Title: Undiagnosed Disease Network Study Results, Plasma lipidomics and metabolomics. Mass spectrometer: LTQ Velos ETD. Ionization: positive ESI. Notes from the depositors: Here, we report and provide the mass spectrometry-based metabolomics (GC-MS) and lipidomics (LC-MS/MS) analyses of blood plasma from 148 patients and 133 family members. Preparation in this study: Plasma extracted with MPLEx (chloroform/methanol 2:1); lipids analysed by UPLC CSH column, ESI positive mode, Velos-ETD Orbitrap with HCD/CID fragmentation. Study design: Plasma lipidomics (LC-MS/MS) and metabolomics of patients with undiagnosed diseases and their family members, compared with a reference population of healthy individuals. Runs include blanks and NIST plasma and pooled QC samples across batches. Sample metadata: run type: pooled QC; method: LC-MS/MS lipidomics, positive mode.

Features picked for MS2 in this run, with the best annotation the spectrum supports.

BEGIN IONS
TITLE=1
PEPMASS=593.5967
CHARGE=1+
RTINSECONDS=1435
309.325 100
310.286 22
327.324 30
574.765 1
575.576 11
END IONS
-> The ion is C38H77N2O2+.
Fragment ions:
- m/z 309.325 C20H41N2+

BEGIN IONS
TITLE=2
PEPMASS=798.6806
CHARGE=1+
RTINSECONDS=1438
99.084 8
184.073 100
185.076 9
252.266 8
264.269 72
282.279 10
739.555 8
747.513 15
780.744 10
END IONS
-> Head-group and chain ions give hexosylceramide: HexCer 18:1;O2/23:0, C47H91NO8, [M+H]+.
Fragment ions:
- m/z 264.269 C18H34N+
- m/z 282.279 C18H36NO+

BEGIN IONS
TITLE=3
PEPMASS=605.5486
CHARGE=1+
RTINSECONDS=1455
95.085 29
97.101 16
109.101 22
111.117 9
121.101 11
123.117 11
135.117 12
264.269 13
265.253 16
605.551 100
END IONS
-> Likely formula C39H74O5 ([M+H-H2O]+, ion C39H73O4+).
Fragment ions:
- m/z 95.085 C7H11+
- m/z 97.101 C7H13+
- m/z 109.101 C8H13+
- m/z 111.117 C8H15+
- m/z 121.101 C9H13+
- m/z 123.117 C9H15+
- m/z 135.117 C10H15+
- m/z 265.253 C18H33O+
- m/z 605.551 C39H73O4+ precursor

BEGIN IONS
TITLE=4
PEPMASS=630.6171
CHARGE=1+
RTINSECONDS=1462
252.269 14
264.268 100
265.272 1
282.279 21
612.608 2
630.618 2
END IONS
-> Level 3: Cer 18:1;O2/24:1 | C42H81NO3 | [M+H-H2O]+.
Fragment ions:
- m/z 252.269 C17H34N+
- m/z 264.268 C18H34N+
- m/z 282.279 C18H36NO+
- m/z 630.618 C42H80NO2+ precursor

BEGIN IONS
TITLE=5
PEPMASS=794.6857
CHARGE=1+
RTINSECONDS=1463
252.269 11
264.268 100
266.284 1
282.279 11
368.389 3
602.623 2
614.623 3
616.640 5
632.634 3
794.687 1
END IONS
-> Likely formula C48H93NO8 ([M+H-H2O]+, ion C48H92NO7+).
Fragment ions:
- m/z 252.269 C17H34N+
- m/z 264.268 C18H34N+
- m/z 282.279 C18H36NO+
- m/z 616.640 C42H82NO+
- m/z 794.687 C48H92NO7+ precursor
